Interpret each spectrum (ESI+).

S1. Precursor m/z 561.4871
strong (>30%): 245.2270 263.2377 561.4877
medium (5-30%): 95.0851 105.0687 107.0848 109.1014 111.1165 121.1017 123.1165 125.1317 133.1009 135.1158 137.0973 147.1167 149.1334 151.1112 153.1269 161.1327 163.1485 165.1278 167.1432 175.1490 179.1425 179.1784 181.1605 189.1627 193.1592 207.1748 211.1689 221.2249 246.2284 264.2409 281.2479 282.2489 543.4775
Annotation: Composition C36H65O4+; not identified further. Class: Fatty Acyls. RT = 9.5 min.
Annotated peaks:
- m/z 561.4877 C36H65O4+ precursor
- m/z 543.4775 C36H63O3+ (loss of H2O)
- m/z 281.2479 C18H33O2+
- m/z 263.2377 C18H31O+
- m/z 245.2270 C18H29+
- m/z 221.2249 C16H29+
- m/z 211.1689 C13H23O2+
- m/z 207.1748 C14H23O+
- m/z 193.1592 C13H21O+
- m/z 189.1627 C14H21+
- m/z 179.1784 C13H23+
- m/z 179.1425 C12H19O+
- m/z 175.1490 C13H19+
- m/z 167.1432 C11H19O+
- m/z 165.1278 C11H17O+
- m/z 163.1485 C12H19+
- m/z 161.1327 C12H17+
- m/z 153.1269 C10H17O+
- m/z 151.1112 C10H15O+
- m/z 149.1334 C11H17+
- m/z 147.1167 C11H15+
- m/z 135.1158 C10H15+
- m/z 133.1009 C10H13+
- m/z 125.1317 C9H17+
- m/z 123.1165 C9H15+
- m/z 121.1017 C9H13+
- m/z 111.1165 C8H15+
- m/z 109.1014 C8H13+
- m/z 107.0848 C8H11+
- m/z 95.0851 C7H11+

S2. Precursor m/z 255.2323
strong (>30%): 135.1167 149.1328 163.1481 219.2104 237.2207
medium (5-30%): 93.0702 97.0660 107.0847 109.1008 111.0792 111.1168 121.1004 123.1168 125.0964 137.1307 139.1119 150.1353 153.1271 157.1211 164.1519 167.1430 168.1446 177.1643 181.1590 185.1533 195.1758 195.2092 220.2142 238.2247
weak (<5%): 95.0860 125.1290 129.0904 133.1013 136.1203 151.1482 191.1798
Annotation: Composition C16H31O2+; not identified further. RT = 9.2 min.
Annotated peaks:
- m/z 237.2207 C16H29O+ (loss of H2O)
- m/z 219.2104 C16H27+ (loss of 2 H2O)
- m/z 191.1798 C14H23+ (loss of C2H8O2)
- m/z 185.1533 C11H21O2+ (loss of C5H10)
- m/z 181.1590 C12H21O+ (loss of C4H10O)
- m/z 177.1643 C13H21+ (loss of C3H10O2)
- m/z 167.1430 C11H19O+ (loss of C5H12O)
- m/z 153.1271 C10H17O+
- m/z 151.1482 C11H19+
- m/z 139.1119 C9H15O+
- m/z 135.1167 C10H15+
- m/z 133.1013 C10H13+
- m/z 129.0904 C7H13O2+
- m/z 125.0964 C8H13O+
- m/z 123.1168 C9H15+
- m/z 121.1004 C9H13+
- m/z 111.1168 C8H15+
- m/z 109.1008 C8H13+
- m/z 107.0847 C8H11+
- m/z 95.0860 C7H11+
- m/z 93.0702 C7H9+

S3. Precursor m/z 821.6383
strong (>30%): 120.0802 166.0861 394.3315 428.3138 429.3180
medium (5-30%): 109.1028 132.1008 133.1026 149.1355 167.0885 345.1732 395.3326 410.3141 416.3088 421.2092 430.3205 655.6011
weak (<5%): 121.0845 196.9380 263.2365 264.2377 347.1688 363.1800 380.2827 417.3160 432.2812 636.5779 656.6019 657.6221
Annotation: Not annotated. RT = 9.5 min

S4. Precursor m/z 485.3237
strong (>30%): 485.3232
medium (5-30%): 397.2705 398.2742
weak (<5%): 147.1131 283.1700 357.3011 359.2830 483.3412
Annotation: Likely formula C28H46O5 ([M+Na]+, ion C28H46NaO5+). Class: Steroids and steroid derivatives. RT = 8.6 min.
Ranked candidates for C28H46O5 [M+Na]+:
- CCCC(=O)OC1CCC2(C)C(CCC3C2CC(O)C2(C)C(C(C)CCC(=O)O)CCC32)C1 (in silico), p=0.07
- CCCC(=O)OC1CCC2(C)C(C1)CC(O)C1C2CCC2(C)C(C(C)CCC(=O)O)CCC12 (in silico), p=0.06
- CC(C)C(=O)OC1CCC2(C)C(CCC3C2CC(O)C2(C)C(C(C)CCC(=O)O)CCC32)C1, p=0.04
- something else, p=0.83
Annotated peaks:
- m/z 485.3232 C28H46NaO5+ precursor
- m/z 397.2705 C24H38NaO3+ (loss of C4H8O2)
- m/z 357.3011 C21H41O4+

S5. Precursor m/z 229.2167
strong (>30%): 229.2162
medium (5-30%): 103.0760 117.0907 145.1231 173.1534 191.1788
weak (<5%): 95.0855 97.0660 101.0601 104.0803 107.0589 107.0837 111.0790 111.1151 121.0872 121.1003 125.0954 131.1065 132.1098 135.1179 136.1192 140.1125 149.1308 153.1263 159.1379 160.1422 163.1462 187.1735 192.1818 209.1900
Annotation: Likely formula C14H28O2 ([M+H]+, ion C14H29O2+). Class: Fatty Acyls. RT = 8.9 min.
Annotated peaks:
- m/z 229.2162 C14H29O2+ precursor
- m/z 173.1534 C10H21O2+ (loss of C4H8)
- m/z 159.1379 C9H19O2+ (loss of C5H10)
- m/z 145.1231 C8H17O2+ (loss of C6H12)
- m/z 131.1065 C7H15O2+ (loss of C7H14)
- m/z 125.0954 C8H13O+
- m/z 121.1003 C9H13+
- m/z 117.0907 C6H13O2+
- m/z 103.0760 C5H11O2+
- m/z 101.0601 C5H9O2+
- m/z 95.0855 C7H11+

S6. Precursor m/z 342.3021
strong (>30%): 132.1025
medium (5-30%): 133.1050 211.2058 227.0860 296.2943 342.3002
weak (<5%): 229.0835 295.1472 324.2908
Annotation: Likely formula C20H39NO3 ([M+H]+, ion C20H40NO3+). Class: Carboxylic acids and derivatives. RT = 8.9 min.
Ranked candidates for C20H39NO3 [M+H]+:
- Leu-C14:0, CCCCCCCCCCCCCC(=O)NC(CC(C)C)C(=O)O, p=0.09
- 3-methyl-2-(tetradecanoylamino)pentanoic acid, CCCCCCCCCCCCCC(=O)NC(C(=O)O)C(C)CC, p=0.04
- something else, p=0.87
Annotated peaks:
- m/z 342.3002 C20H40NO3+ precursor
- m/z 324.2908 C20H38NO2+ (loss of H2O)
- m/z 296.2943 C19H38NO+ (loss of CH2O2)
- m/z 211.2058 C14H27O+
- m/z 132.1025 C6H14NO2+

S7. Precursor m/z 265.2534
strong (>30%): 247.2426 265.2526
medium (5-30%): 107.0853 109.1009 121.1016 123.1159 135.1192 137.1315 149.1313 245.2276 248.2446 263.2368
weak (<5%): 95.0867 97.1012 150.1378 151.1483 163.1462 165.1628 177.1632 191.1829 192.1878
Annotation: Composition C18H33O+; not identified further. Class: Fatty Acyls. Possibly formed in the source. RT = 9.5 min.
Annotated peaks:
- m/z 265.2526 C18H33O+ precursor
- m/z 247.2426 C18H31+ (loss of H2O)
- m/z 177.1632 C13H21+ (loss of C5H12O)
- m/z 165.1628 C12H21+
- m/z 151.1483 C11H19+
- m/z 137.1315 C10H17+
- m/z 123.1159 C9H15+
- m/z 121.1016 C9H13+
- m/z 109.1009 C8H13+
- m/z 107.0853 C8H11+
- m/z 97.1012 C7H13+

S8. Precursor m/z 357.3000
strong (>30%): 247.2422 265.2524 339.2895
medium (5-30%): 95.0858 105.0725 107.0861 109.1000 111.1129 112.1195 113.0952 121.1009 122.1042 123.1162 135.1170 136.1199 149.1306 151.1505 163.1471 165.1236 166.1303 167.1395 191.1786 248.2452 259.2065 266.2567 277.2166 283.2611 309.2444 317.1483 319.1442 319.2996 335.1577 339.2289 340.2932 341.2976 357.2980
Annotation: [M+H]+ of C21H40O4. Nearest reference: MG 18:1; the fit is partial. Double-bond position and branching are not determined. Class: monoacylglycerol. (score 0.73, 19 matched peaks). RT = 9.3 min.
Annotated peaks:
- m/z 357.2980 C21H41O4+ precursor
- m/z 339.2895 C21H39O3+ (loss of H2O)
- m/z 265.2524 C18H33O+ (loss of C3H8O3)
- m/z 247.2422 C18H31+
- m/z 191.1786 C14H23+
- m/z 163.1471 C12H19+
- m/z 135.1170 C10H15+
- m/z 123.1162 C9H15+
- m/z 121.1009 C9H13+
- m/z 107.0861 C8H11+
- m/z 95.0858 C7H11+

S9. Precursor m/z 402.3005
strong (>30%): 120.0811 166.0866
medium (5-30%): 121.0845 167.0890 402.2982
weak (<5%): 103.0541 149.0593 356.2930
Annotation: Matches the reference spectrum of FA 16:1 amide of phenylalanine: C25H39NO3, ion [M+H]+. Double-bond position and branching are not determined. (N-acyl amide). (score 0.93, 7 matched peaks). RT = 9.2 min.
Annotated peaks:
- m/z 402.2982 C25H40NO3+ precursor
- m/z 356.2930 C24H38NO+ (loss of CH2O2)
- m/z 166.0866 C9H12NO2+
- m/z 149.0593 C9H9O2+
- m/z 120.0811 C8H10N+
- m/z 103.0541 C8H7+

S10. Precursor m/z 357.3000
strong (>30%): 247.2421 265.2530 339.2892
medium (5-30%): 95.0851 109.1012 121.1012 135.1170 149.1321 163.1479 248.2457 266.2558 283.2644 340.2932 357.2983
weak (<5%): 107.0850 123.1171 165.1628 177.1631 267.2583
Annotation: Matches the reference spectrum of MG 18:1: C21H40O4, ion [M+H]+. Class: monoacylglycerol. RT = 9.5 min.
Annotated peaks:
- m/z 357.2983 C21H41O4+ precursor
- m/z 339.2892 C21H39O3+ (loss of H2O)
- m/z 283.2644 C18H35O2+ (loss of C3H6O2)
- m/z 265.2530 C18H33O+ (loss of C3H8O3)
- m/z 247.2421 C18H31+
- m/z 177.1631 C13H21+
- m/z 165.1628 C12H21+
- m/z 163.1479 C12H19+
- m/z 149.1321 C11H17+
- m/z 135.1170 C10H15+
- m/z 123.1171 C9H15+
- m/z 121.1012 C9H13+
- m/z 109.1012 C8H13+
- m/z 107.0850 C8H11+
- m/z 95.0851 C7H11+

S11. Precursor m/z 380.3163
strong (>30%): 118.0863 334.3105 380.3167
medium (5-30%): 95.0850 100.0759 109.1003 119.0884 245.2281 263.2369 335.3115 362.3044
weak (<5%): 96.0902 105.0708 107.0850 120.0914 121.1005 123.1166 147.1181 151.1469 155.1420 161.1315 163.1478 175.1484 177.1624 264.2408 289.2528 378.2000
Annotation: Composition C23H42NO3+; not identified further. Class: Carboxylic acids and derivatives. RT = 9.1 min.
Annotated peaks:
- m/z 380.3167 C23H42NO3+ precursor
- m/z 362.3044 C23H40NO2+ (loss of H2O)
- m/z 334.3105 C22H40NO+ (loss of CH2O2)
- m/z 263.2369 C18H31O+
- m/z 118.0863 C5H12NO2+
- m/z 109.1003 C8H13+
- m/z 100.0759 C5H10NO+
- m/z 95.0850 C7H11+

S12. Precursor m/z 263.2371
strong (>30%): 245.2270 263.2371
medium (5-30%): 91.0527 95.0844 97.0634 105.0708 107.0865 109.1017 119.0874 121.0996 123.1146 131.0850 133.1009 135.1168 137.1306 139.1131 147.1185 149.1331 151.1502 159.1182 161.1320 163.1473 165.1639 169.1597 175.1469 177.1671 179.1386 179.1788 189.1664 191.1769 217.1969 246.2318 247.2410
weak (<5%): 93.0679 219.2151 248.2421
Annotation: Composition C18H31O+; not identified further. RT = 9.4 min.
Annotated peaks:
- m/z 263.2371 C18H31O+ precursor
- m/z 245.2270 C18H29+ (loss of H2O)
- m/z 179.1788 C13H23+ (loss of C5H8O)
- m/z 169.1597 C11H21O+ (loss of C7H10)
- m/z 165.1639 C12H21+ (loss of C6H10O)
- m/z 163.1473 C12H19+
- m/z 161.1320 C12H17+
- m/z 149.1331 C11H17+
- m/z 135.1168 C10H15+
- m/z 133.1009 C10H13+
- m/z 131.0850 C10H11+
- m/z 109.1017 C8H13+
- m/z 107.0865 C8H11+
- m/z 105.0708 C8H9+

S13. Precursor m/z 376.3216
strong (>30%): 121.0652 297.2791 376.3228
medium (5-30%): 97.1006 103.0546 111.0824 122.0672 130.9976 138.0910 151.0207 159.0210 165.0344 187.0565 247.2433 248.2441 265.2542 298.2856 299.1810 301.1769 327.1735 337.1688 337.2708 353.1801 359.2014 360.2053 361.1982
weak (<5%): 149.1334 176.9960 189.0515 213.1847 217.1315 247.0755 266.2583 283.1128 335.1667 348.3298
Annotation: Composition C24H42NO2+; not identified further. RT = 9.6 min.
Ranked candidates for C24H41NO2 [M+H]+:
- N-[2-(4-hydroxyphenyl)ethyl]hexadecanamide, CCCCCCCCCCCCCCCC(=O)NCCc1ccc(O)cc1, p=0.18
- CCCCCCCCCCCCCCCC(=O)NCCc1cccc(O)c1 (in silico), p=0.06
- N-[(4-methoxyphenyl)methyl]hexadecanamide, CCCCCCCCCCCCCCCC(=O)NCc1ccc(OC)cc1, p=0.04
- something else, p=0.72
Annotated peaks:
- m/z 376.3228 C24H42NO2+ precursor
- m/z 297.2791 C19H37O2+ (loss of C5H5N)
- m/z 265.2542 C18H33O+
- m/z 247.2433 C18H31+
- m/z 213.1847 C13H25O2+
- m/z 149.1334 C11H17+
- m/z 138.0910 C8H12NO+
- m/z 121.0652 C8H9O+
- m/z 103.0546 C8H7+
- m/z 97.1006 C7H13+

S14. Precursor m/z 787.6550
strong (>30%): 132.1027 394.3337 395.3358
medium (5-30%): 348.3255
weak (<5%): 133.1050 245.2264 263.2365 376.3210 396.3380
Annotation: Composition C48H87N2O6+; not identified further. Class: Carboxylic acids and derivatives. RT = 9.5 min.
Annotated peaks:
- m/z 348.3255 C23H42NO+
- m/z 132.1027 C6H14NO2+

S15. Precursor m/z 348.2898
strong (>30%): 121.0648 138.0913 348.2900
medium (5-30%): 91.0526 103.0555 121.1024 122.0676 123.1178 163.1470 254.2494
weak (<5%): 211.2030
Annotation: Composition C22H38NO2+; not identified further. Class: Phenols. RT = 8.6 min.
Annotated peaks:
- m/z 348.2900 C22H38NO2+ precursor
- m/z 254.2494 C16H32NO+ (loss of C6H6O)
- m/z 163.1470 C12H19+
- m/z 138.0913 C8H12NO+
- m/z 123.1178 C9H15+
- m/z 121.0648 C8H9O+

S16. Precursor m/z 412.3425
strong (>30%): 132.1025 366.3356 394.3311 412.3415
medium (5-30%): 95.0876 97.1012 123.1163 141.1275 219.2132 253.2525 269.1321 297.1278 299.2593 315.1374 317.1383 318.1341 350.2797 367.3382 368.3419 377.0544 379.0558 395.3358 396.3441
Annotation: Composition C24H46NO4+; not identified further. Class: Carboxylic acids and derivatives. RT = 8.6 min.
Annotated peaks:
- m/z 412.3415 C24H46NO4+ precursor
- m/z 394.3311 C24H44NO3+ (loss of H2O)
- m/z 366.3356 C23H44NO2+ (loss of CH2O2)
- m/z 299.2593 C18H35O3+
- m/z 253.2525 C17H33O+
- m/z 141.1275 C9H17O+
- m/z 132.1025 C6H14NO2+
- m/z 123.1163 C9H15+
- m/z 97.1012 C7H13+

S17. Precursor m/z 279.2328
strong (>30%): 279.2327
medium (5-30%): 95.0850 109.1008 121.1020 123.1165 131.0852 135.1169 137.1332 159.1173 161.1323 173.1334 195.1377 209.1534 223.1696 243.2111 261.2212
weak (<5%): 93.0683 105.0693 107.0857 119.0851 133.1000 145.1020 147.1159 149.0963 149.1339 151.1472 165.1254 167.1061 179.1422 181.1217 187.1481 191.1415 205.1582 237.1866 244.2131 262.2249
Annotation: Composition C18H31O2+; not identified further. RT = 8.9 min.
Annotated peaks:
- m/z 279.2327 C18H31O2+ precursor
- m/z 261.2212 C18H29O+ (loss of H2O)
- m/z 243.2111 C18H27+ (loss of 2 H2O)
- m/z 223.1696 C14H23O2+ (loss of C4H8)
- m/z 209.1534 C13H21O2+ (loss of C5H10)
- m/z 205.1582 C14H21O+ (loss of C4H10O)
- m/z 195.1377 C12H19O2+ (loss of C6H12)
- m/z 181.1217 C11H17O2+ (loss of C7H14)
- m/z 179.1422 C12H19O+
- m/z 167.1061 C10H15O2+
- m/z 161.1323 C12H17+
- m/z 151.1472 C11H19+
- m/z 149.0963 C10H13O+
- m/z 147.1159 C11H15+
- m/z 145.1020 C11H13+
- m/z 137.1332 C10H17+
- m/z 135.1169 C10H15+
- m/z 131.0852 C10H11+
- m/z 123.1165 C9H15+
- m/z 121.1020 C9H13+
- m/z 119.0851 C9H11+
- m/z 109.1008 C8H13+
- m/z 107.0857 C8H11+
- m/z 105.0693 C8H9+
- m/z 95.0850 C7H11+

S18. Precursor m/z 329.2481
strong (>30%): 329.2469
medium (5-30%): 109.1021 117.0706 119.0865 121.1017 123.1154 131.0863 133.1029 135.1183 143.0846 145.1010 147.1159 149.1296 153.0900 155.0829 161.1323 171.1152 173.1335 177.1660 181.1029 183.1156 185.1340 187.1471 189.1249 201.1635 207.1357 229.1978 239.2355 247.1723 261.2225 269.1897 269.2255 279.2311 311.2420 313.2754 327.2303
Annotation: Composition C22H33O2+; not identified further. RT = 9.3 min.
Annotated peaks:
- m/z 329.2469 C22H33O2+ precursor
- m/z 279.2311 C18H31O2+ (loss of C4H2)
- m/z 269.2255 C20H29+ (loss of C2H4O2)
- m/z 269.1897 C19H25O+ (loss of C3H8O)
- m/z 261.2225 C18H29O+ (loss of C4H4O)
- m/z 201.1635 C15H21+
- m/z 187.1471 C14H19+
- m/z 183.1156 C14H15+
- m/z 173.1335 C13H17+
- m/z 161.1323 C12H17+
- m/z 153.0900 C9H13O2+
- m/z 147.1159 C11H15+
- m/z 145.1010 C11H13+
- m/z 143.0846 C11H11+
- m/z 131.0863 C10H11+
- m/z 121.1017 C9H13+
- m/z 119.0865 C9H11+
- m/z 117.0706 C9H9+
- m/z 109.1021 C8H13+

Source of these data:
Organism: Homo sapiens
Instrument: maXis
Study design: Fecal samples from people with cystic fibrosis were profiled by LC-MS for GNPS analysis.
Clinical group: cystic fibrosis
Material: feces
Title: CF Fecal study
